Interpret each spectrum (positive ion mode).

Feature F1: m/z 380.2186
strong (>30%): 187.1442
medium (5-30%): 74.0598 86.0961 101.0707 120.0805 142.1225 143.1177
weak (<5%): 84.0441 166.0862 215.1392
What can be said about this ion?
C19H30N3O5+; most likely C19H29N3O5 as [M+H]+. No structure assigned. Class: Polypeptides. (p = 1.00). Eluted at 247 s.
Assigned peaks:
- m/z 215.1392 C10H19N2O3+
- m/z 187.1442 C9H19N2O2+
- m/z 166.0862 C9H12NO2+
- m/z 143.1177 C7H15N2O+
- m/z 142.1225 C8H16NO+
- m/z 120.0805 C8H10N+
- m/z 101.0707 C4H9N2O+
- m/z 86.0961 C5H12N+
- m/z 74.0598 C3H8NO+
Structure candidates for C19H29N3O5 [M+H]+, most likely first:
- Thr-Ile-Phe, CCC(C)C(NC(=O)C(N)C(C)O)C(=O)NC(Cc1ccccc1)C(=O)O 0.44
- Thr-Leu-Phe, CC(C)CC(NC(=O)C(N)C(C)O)C(=O)NC(Cc1ccccc1)C(=O)O 0.07
- not listed 0.49

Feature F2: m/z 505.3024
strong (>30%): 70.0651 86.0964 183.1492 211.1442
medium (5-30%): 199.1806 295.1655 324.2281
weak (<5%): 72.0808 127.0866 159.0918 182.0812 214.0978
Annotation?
C26H41N4O6+; most likely C26H40N4O6 as [M+H]+. No structure assigned. (p = 0.98). Eluted at 249 s.
Assigned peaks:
- m/z 324.2281 C17H30N3O3+
- m/z 295.1655 C15H23N2O4+
- m/z 214.0978 C12H12N3O+
- m/z 211.1442 C11H19N2O2+
- m/z 199.1806 C11H23N2O+
- m/z 183.1492 C10H19N2O+
- m/z 182.0812 C9H12NO3+
- m/z 159.0918 C10H11N2+
- m/z 86.0964 C5H12N+
- m/z 70.0651 C4H8N+

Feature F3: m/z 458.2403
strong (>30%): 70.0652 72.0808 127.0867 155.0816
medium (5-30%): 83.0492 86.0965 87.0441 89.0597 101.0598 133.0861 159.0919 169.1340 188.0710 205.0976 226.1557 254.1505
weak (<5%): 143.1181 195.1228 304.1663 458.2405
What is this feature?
C23H32N5O5+; most likely C23H31N5O5 as [M+H]+. No structure assigned. Class: Polypeptides. (p = 0.90). Eluted at 249 s.
Assigned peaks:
- m/z 458.2405 C23H32N5O5+ (precursor)
- m/z 304.1663 C16H22N3O3+
- m/z 254.1505 C12H20N3O3+
- m/z 226.1557 C11H20N3O2+
- m/z 205.0976 C11H13N2O2+
- m/z 188.0710 C11H10NO2+
- m/z 169.1340 C9H17N2O+
- m/z 159.0919 C10H11N2+
- m/z 155.0816 C7H11N2O2+
- m/z 127.0867 C6H11N2O+
- m/z 101.0598 C5H9O2+
- m/z 87.0441 C4H7O2+
- m/z 86.0965 C5H12N+
- m/z 83.0492 C5H7O+
- m/z 72.0808 C4H10N+
- m/z 70.0652 C4H8N+
Structure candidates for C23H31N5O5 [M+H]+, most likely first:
- CC(C)C(N)C(=O)NCC(=O)N1CCCC1C(=O)NC(Cc1c[nH]c2ccccc12)C(=O)O (in silico) 0.20
- not listed 0.80

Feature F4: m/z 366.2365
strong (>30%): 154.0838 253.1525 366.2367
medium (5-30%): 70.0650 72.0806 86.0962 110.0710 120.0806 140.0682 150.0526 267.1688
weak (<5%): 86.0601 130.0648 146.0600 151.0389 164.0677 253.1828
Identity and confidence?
C17H33N3NaO4+; most likely C17H33N3O4 as [M+Na]+. No structure assigned. (p = 0.93). Eluted at 250 s.
Assigned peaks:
- m/z 366.2367 C17H33N3NaO4+ (precursor)
- m/z 267.1688 C12H24N2NaO3+
- m/z 253.1525 C11H22N2NaO3+
- m/z 154.0838 C6H13NNaO2+
- m/z 150.0526 C6H9NNaO2+
- m/z 146.0600 C9H8NO+
- m/z 140.0682 C5H11NNaO2+
- m/z 120.0806 C8H10N+
- m/z 110.0710 C5H8N3+
- m/z 86.0962 C5H12N+
- m/z 86.0601 C4H8NO+
- m/z 72.0806 C4H10N+
- m/z 70.0650 C4H8N+

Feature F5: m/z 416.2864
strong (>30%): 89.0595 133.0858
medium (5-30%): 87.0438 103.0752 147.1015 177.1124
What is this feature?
C18H42NO9+; most likely C18H38O9 as [M+NH4]+. No structure assigned. Class: Organooxygen compounds. (p = 0.98). Eluted at 250 s.
Assigned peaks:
- m/z 177.1124 C8H17O4+
- m/z 147.1015 C7H15O3+
- m/z 103.0752 C5H11O2+
- m/z 89.0595 C4H9O2+
- m/z 87.0438 C4H7O2+
Structure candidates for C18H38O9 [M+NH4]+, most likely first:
- CC(O)COC(C)COCCOCCOCCOCCOCCOCCO (in silico) 0.13
- COCCOCCOCCOCCOCCOCCOCCOCCCO 0.05
- COCCOCCOCCOCCOCCOCCOCCOCCOC 0.05
- CC(CO)OCC(C)OCCOCCOCCOCCOCCOCCO (in silico) 0.03
- not listed 0.74

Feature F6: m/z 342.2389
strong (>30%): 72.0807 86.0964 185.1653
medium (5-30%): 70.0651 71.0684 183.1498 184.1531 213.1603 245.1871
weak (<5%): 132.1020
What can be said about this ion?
C17H32N3O4+; most likely C17H31N3O4 as [M+H]+. No structure assigned. Class: Carboxylic acids and derivatives. (p = 0.93). Eluted at 254 s.
Assigned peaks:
- m/z 213.1603 C11H21N2O2+
- m/z 185.1653 C10H21N2O+
- m/z 183.1498 C10H19N2O+
- m/z 86.0964 C5H12N+
- m/z 72.0807 C4H10N+
- m/z 70.0651 C4H8N+

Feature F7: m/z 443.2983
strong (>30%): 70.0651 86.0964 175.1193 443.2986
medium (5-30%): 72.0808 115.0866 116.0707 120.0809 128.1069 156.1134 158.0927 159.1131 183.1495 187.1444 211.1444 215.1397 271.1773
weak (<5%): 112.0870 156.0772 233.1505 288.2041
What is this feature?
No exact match. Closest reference: leucylleucylarginine, CC(C)CC(N)C(=O)NC(CC(C)C)C(=O)NC(CCCN=C(N)N)C(=O)O ([M+H]+ 401.2871), shifted by +42.0106 (+C2H2O). Ion C20H39N6O5+, neutral C20H38N6O5. The link is tentative. Eluted at 255 s.
Assigned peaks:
- m/z 443.2986 C20H39N6O5+ (precursor)
- m/z 288.2041 C12H26N5O3+
- m/z 271.1773 C12H23N4O3+
- m/z 215.1397 C10H19N2O3+
- m/z 175.1193 C6H15N4O2+
- m/z 158.0927 C6H12N3O2+
- m/z 156.1134 C7H14N3O+
- m/z 128.1069 C7H14NO+
- m/z 120.0809 C8H10N+
- m/z 116.0707 C5H10NO2+
- m/z 115.0866 C5H11N2O+
- m/z 112.0870 C5H10N3+
- m/z 86.0964 C5H12N+
- m/z 72.0808 C4H10N+
- m/z 70.0651 C4H8N+

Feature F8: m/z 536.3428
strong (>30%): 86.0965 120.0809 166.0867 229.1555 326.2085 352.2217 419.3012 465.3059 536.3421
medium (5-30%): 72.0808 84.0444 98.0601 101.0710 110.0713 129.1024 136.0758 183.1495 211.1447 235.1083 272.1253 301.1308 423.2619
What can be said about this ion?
C25H47N5NaO6+; most likely C25H47N5O6 as [M+Na]+. No structure assigned. Another ion of the same compound would help confirm this. (p = 0.93). Eluted at 256 s.
Assigned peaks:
- m/z 536.3421 C25H47N5NaO6+ (precursor)
- m/z 419.3012 C23H39N4O3+
- m/z 352.2217 C16H31N3NaO4+
- m/z 272.1253 C14H19NNaO3+
- m/z 235.1083 C12H15N2O3+
- m/z 211.1447 C11H19N2O2+
- m/z 183.1495 C10H19N2O+
- m/z 166.0867 C9H12NO2+
- m/z 136.0758 C8H10NO+
- m/z 129.1024 C6H13N2O+
- m/z 120.0809 C8H10N+
- m/z 110.0713 C5H8N3+
- m/z 101.0710 C4H9N2O+
- m/z 98.0601 C5H8NO+
- m/z 86.0965 C5H12N+
- m/z 84.0444 C4H6NO+
- m/z 72.0808 C4H10N+

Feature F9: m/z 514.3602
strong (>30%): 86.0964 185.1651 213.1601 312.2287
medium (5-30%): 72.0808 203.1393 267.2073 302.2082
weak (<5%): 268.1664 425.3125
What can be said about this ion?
C25H48N5O6+; most likely C25H47N5O6 as [M+H]+. No structure assigned. (p = 0.97). Eluted at 256 s.
Assigned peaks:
- m/z 312.2287 C16H30N3O3+
- m/z 302.2082 C14H28N3O4+
- m/z 267.2073 C15H27N2O2+
- m/z 213.1601 C11H21N2O2+
- m/z 203.1393 C9H19N2O3+
- m/z 185.1651 C10H21N2O+
- m/z 86.0964 C5H12N+
- m/z 72.0808 C4H10N+

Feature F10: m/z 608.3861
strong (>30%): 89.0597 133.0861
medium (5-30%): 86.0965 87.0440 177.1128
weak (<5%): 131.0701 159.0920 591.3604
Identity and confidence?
Ion formula C26H58NO14+; adduct and structure open. Class: Organooxygen compounds. (p = 0.99). Eluted at 258 s.
Assigned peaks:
- m/z 177.1128 C8H17O4+
- m/z 89.0597 C4H9O2+
- m/z 87.0440 C4H7O2+

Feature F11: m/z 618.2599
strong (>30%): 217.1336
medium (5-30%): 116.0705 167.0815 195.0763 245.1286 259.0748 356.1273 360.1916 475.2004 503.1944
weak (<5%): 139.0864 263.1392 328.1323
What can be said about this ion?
C29H40N5O8S+; most likely C29H39N5O8S as [M+H]+. No structure assigned. Class: Polypeptides. (p = 0.95). Eluted at 258 s.
Assigned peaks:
- m/z 475.2004 C23H31N4O5S+
- m/z 356.1273 C15H22N3O5S+
- m/z 245.1286 C14H17N2O2+
- m/z 217.1336 C13H17N2O+
- m/z 195.0763 C9H11N2O3+
- m/z 167.0815 C8H11N2O2+
- m/z 116.0705 C5H10NO2+
Structure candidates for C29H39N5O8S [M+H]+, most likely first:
- CS(=O)CCC(NC(=O)C1CCC(=O)N1)C(=O)N1CCCC1C(=O)NC(Cc1ccccc1)C(=O)N1CCCC1C(=O)O (in silico) 0.12
- not listed 0.88

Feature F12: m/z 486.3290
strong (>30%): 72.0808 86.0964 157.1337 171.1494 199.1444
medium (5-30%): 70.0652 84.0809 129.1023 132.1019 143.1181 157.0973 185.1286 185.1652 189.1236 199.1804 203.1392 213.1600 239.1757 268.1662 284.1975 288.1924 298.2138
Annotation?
C23H44N5O6+; most likely C23H43N5O6 as [M+H]+. No structure assigned. (p = 0.96). Eluted at 259 s.
Assigned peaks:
- m/z 288.1924 C13H26N3O4+
- m/z 284.1975 C14H26N3O3+
- m/z 268.1662 C13H22N3O3+
- m/z 239.1757 C13H23N2O2+
- m/z 213.1600 C11H21N2O2+
- m/z 203.1392 C9H19N2O3+
- m/z 199.1804 C11H23N2O+
- m/z 199.1444 C10H19N2O2+
- m/z 189.1236 C8H17N2O3+
- m/z 185.1652 C10H21N2O+
- m/z 185.1286 C9H17N2O2+
- m/z 171.1494 C9H19N2O+
- m/z 157.1337 C8H17N2O+
- m/z 157.0973 C7H13N2O2+
- m/z 143.1181 C7H15N2O+
- m/z 132.1019 C6H14NO2+
- m/z 129.1023 C6H13N2O+
- m/z 86.0964 C5H12N+
- m/z 84.0809 C5H10N+
- m/z 72.0808 C4H10N+
- m/z 70.0652 C4H8N+

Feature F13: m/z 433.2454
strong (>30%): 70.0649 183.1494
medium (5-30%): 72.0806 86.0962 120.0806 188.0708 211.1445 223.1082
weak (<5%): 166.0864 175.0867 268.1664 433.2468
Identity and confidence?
C22H33N4O5+; most likely C22H32N4O5 as [M+H]+. No structure assigned. Class: Polypeptides. (p = 0.99). Eluted at 260 s.
Assigned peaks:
- m/z 433.2468 C22H33N4O5+ (precursor)
- m/z 268.1664 C13H22N3O3+
- m/z 223.1082 C11H15N2O3+
- m/z 211.1445 C11H19N2O2+
- m/z 188.0708 C11H10NO2+
- m/z 183.1494 C10H19N2O+
- m/z 166.0864 C9H12NO2+
- m/z 120.0806 C8H10N+
- m/z 86.0962 C5H12N+
- m/z 72.0806 C4H10N+
- m/z 70.0649 C4H8N+

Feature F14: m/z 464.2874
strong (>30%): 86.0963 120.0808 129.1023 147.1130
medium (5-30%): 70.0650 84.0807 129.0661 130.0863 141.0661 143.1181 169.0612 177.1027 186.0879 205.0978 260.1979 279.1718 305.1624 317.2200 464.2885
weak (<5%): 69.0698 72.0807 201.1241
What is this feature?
C23H38N5O5+; most likely C23H37N5O5 as [M+H]+. No structure assigned. Class: Polypeptides. (p = 0.94). Eluted at 260 s.
Assigned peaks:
- m/z 464.2885 C23H38N5O5+ (precursor)
- m/z 305.1624 C17H23NO4+•
- m/z 260.1979 C12H26N3O3+
- m/z 205.0978 C11H13N2O2+
- m/z 201.1241 C9H17N2O3+
- m/z 186.0879 C7H12N3O3+
- m/z 177.1027 C10H13N2O+
- m/z 169.0612 C7H9N2O3+
- m/z 147.1130 C6H15N2O2+
- m/z 143.1181 C7H15N2O+
- m/z 141.0661 C6H9N2O2+
- m/z 130.0863 C6H12NO2+
- m/z 129.1023 C6H13N2O+
- m/z 129.0661 C5H9N2O2+
- m/z 120.0808 C8H10N+
- m/z 86.0963 C5H12N+
- m/z 84.0807 C5H10N+
- m/z 72.0807 C4H10N+
- m/z 70.0650 C4H8N+
- m/z 69.0698 C5H9+
Structure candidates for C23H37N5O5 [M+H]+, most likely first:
- CC(C)CC(NC(=O)C(Cc1ccccc1)NC(=O)CN)C(=O)NC(CCCCN)C(=O)O (in silico) 0.19
- not listed 0.81

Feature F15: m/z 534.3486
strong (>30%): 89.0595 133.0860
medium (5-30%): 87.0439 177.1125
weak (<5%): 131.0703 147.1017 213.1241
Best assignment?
C23H52NO12+; most likely C23H48O12 as [M+NH4]+. No structure assigned. Class: Organooxygen compounds. (p = 0.99). Eluted at 260 s.
Assigned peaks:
- m/z 177.1125 C8H17O4+
- m/z 89.0595 C4H9O2+
- m/z 87.0439 C4H7O2+
Structure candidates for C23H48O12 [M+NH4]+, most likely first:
- CC(O)COCCOCCOCCOCCOCCOCCOCCOCCOCCOCCO 0.30
- COCCOCCOCCOCCOCCOCCOCCOCCOCCOCCOCCO 0.28
- OCCCOCCOCCOCCOCCOCCOCCOCCOCCOCCOCCO 0.12
- CC(CO)OCCOCCOCCOCCOCCOCCOCCOCCOCCOCCO (in silico) 0.03
- not listed 0.27

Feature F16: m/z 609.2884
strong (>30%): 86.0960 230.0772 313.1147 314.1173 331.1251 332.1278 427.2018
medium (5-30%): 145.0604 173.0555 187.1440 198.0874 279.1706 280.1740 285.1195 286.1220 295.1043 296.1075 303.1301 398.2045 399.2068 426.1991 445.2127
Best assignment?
C27H41N6O10+; most likely C27H40N6O10 as [M+H]+. No structure assigned. Class: Polypeptides. (p = 0.92). Eluted at 261 s.
Assigned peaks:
- m/z 445.2127 C25H27N5O3+•
- m/z 427.2018 C25H25N5O2+•
- m/z 426.1991 C18H28N5O7+
- m/z 398.2045 C17H28N5O6+
- m/z 332.1278 C21H18NO3+
- m/z 331.1251 C12H19N4O7+
- m/z 314.1173 C21H16NO2+
- m/z 313.1147 C12H17N4O6+
- m/z 303.1301 C11H19N4O6+
- m/z 296.1075 C21H14NO+
- m/z 295.1043 C12H15N4O5+
- m/z 286.1220 C20H16NO+
- m/z 285.1195 C11H17N4O5+
- m/z 279.1706 C15H23N2O3+
- m/z 230.0772 C8H12N3O5+
- m/z 198.0874 C8H12N3O3+
- m/z 187.1440 C9H19N2O2+
- m/z 173.0555 C6H9N2O4+
- m/z 145.0604 C5H9N2O3+
- m/z 86.0960 C5H12N+

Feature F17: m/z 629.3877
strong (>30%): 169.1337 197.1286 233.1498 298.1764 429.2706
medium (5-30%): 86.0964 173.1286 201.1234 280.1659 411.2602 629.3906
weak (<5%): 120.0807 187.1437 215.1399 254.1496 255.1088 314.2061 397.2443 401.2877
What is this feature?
C29H53N6O9+; most likely C29H52N6O9 as [M+H]+. No structure assigned. Class: Polypeptides. (p = 0.98). Eluted at 261 s.
Assigned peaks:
- m/z 629.3906 C29H53N6O9+ (precursor)
- m/z 429.2706 C20H37N4O6+
- m/z 298.1764 C14H24N3O4+
- m/z 280.1659 C14H22N3O3+
- m/z 233.1498 C10H21N2O4+
- m/z 201.1234 C9H17N2O3+
- m/z 197.1286 C10H17N2O2+
- m/z 173.1286 C8H17N2O2+
- m/z 169.1337 C9H17N2O+
- m/z 120.0807 C8H10N+
- m/z 86.0964 C5H12N+

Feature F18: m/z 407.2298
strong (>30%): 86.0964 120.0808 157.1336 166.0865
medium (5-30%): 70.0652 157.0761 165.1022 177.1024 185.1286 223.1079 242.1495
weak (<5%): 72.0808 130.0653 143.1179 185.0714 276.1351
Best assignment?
C20H31N4O5+; most likely C20H30N4O5 as [M+H]+. No structure assigned. (p = 0.98). Eluted at 261 s.
Assigned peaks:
- m/z 242.1495 C11H20N3O3+
- m/z 223.1079 C11H15N2O3+
- m/z 185.1286 C9H17N2O2+
- m/z 177.1024 C10H13N2O+
- m/z 166.0865 C9H12NO2+
- m/z 165.1022 C9H13N2O+
- m/z 157.1336 C8H17N2O+
- m/z 157.0761 C10H9N2+
- m/z 143.1179 C7H15N2O+
- m/z 120.0808 C8H10N+
- m/z 86.0964 C5H12N+
- m/z 72.0808 C4H10N+
- m/z 70.0652 C4H8N+
Structure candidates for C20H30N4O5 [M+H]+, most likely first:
- CC(C)CC(NC(=O)C(C)N)C(=O)NCC(=O)NC(Cc1ccccc1)C(=O)O (in silico) 0.15
- not listed 0.85

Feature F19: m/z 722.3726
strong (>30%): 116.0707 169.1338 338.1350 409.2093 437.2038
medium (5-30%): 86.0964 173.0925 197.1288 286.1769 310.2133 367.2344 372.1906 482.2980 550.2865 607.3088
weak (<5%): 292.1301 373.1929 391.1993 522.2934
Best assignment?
C33H52N7O11+; most likely C33H51N7O11 as [M+H]+. No structure assigned. Class: Polypeptides. (p = 0.92). Eluted at 261 s.
Assigned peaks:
- m/z 607.3088 C28H43N6O9+
- m/z 550.2865 C26H40N5O8+
- m/z 437.2038 C20H29N4O7+
- m/z 409.2093 C19H29N4O6+
- m/z 373.1929 C12H29N4O9+
- m/z 367.2344 C18H31N4O4+
- m/z 310.2133 C16H28N3O3+
- m/z 197.1288 C10H17N2O2+
- m/z 173.0925 C7H13N2O3+
- m/z 169.1338 C9H17N2O+
- m/z 116.0707 C5H10NO2+
- m/z 86.0964 C5H12N+

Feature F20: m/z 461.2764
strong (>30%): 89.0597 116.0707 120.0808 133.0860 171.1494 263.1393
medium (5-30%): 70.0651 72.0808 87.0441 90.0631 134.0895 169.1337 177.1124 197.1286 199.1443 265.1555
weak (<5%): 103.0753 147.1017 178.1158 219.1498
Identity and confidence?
C24H37N4O5+; most likely C24H36N4O5 as [M+H]+. No structure assigned. Class: Polypeptides. (p = 0.95). Eluted at 262 s.
Assigned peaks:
- m/z 265.1555 C14H21N2O3+
- m/z 263.1393 C14H19N2O3+
- m/z 199.1443 C10H19N2O2+
- m/z 197.1286 C10H17N2O2+
- m/z 171.1494 C9H19N2O+
- m/z 169.1337 C9H17N2O+
- m/z 147.1017 C7H15O3+
- m/z 120.0808 C8H10N+
- m/z 116.0707 C5H10NO2+
- m/z 103.0753 C5H11O2+
- m/z 87.0441 C4H7O2+
- m/z 72.0808 C4H10N+
- m/z 70.0651 C4H8N+

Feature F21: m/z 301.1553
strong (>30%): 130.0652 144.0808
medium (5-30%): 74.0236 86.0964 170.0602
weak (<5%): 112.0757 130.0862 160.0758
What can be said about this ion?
Ion formula C17H21N2O3+; adduct and structure open. (p = 0.99). Eluted at 263 s.
Assigned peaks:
- m/z 170.0602 C11H8NO+
- m/z 144.0808 C10H10N+
- m/z 130.0862 C6H12NO2+
- m/z 130.0652 C9H8N+
- m/z 86.0964 C5H12N+
- m/z 74.0236 C2H4NO2+

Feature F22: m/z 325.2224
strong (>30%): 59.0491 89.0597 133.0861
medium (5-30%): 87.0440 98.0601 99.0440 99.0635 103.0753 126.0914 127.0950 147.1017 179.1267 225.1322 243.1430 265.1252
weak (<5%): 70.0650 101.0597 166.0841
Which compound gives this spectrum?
C15H33O7+; most likely C15H32O7 as [M+H]+. No structure assigned. Class: Organooxygen compounds. (p = 0.93). Eluted at 264 s.
Assigned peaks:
- m/z 147.1017 C7H15O3+
- m/z 103.0753 C5H11O2+
- m/z 99.0440 C5H7O2+
- m/z 89.0597 C4H9O2+
- m/z 87.0440 C4H7O2+
- m/z 59.0491 C3H7O+

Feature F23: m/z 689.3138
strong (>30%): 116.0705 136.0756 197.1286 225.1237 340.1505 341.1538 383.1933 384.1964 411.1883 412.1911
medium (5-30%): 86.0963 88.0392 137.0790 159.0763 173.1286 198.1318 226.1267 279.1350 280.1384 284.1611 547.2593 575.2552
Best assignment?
C32H45N6O11+; most likely C32H44N6O11 as [M+H]+. No structure assigned. Class: Polypeptides. (p = 0.93). Eluted at 264 s.
Assigned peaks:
- m/z 547.2593 C23H39N4O11+
- m/z 411.1883 C18H27N4O7+
- m/z 384.1964 C26H26NO2+
- m/z 383.1933 C17H27N4O6+
- m/z 341.1538 C24H21O2+
- m/z 340.1505 C15H22N3O6+
- m/z 284.1611 C13H22N3O4+
- m/z 280.1384 C11H22NO7+
- m/z 225.1237 C11H17N2O3+
- m/z 197.1286 C10H17N2O2+
- m/z 173.1286 C8H17N2O2+
- m/z 159.0763 C6H11N2O3+
- m/z 136.0756 C8H10NO+
- m/z 116.0705 C5H10NO2+
- m/z 88.0392 C3H6NO2+
- m/z 86.0963 C5H12N+

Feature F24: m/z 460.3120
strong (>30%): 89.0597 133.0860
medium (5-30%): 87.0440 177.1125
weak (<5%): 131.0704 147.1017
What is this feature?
C20H46NO10+; most likely C20H42O10 as [M+NH4]+. No structure assigned. Class: Organooxygen compounds. (p = 0.98). Eluted at 265 s.
Assigned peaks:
- m/z 177.1125 C8H17O4+
- m/z 89.0597 C4H9O2+
- m/z 87.0440 C4H7O2+

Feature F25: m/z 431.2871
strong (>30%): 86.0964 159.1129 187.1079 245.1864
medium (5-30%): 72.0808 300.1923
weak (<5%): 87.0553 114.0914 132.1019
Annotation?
C20H39N4O6+; most likely C20H38N4O6 as [M+H]+. No structure assigned. Class: Carboxylic acids and derivatives. (p = 0.99). Eluted at 266 s.
Assigned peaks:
- m/z 300.1923 C14H26N3O4+
- m/z 245.1864 C12H25N2O3+
- m/z 187.1079 C8H15N2O3+
- m/z 159.1129 C7H15N2O2+
- m/z 132.1019 C6H14NO2+
- m/z 114.0914 C6H12NO+
- m/z 87.0553 C3H7N2O+
- m/z 86.0964 C5H12N+
- m/z 72.0808 C4H10N+

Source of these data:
Organism: Burkholderia
MS platform: Orbitrap ID-X
Preparation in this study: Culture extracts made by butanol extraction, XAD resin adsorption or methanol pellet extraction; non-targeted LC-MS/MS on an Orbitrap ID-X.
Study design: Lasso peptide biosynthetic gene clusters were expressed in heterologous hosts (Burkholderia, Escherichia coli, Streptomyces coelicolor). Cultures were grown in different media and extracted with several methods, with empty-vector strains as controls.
Method: Orbitrap ID-X LC-MS/MS
Extract: XAD resin
Genotype: empty vector control
Title: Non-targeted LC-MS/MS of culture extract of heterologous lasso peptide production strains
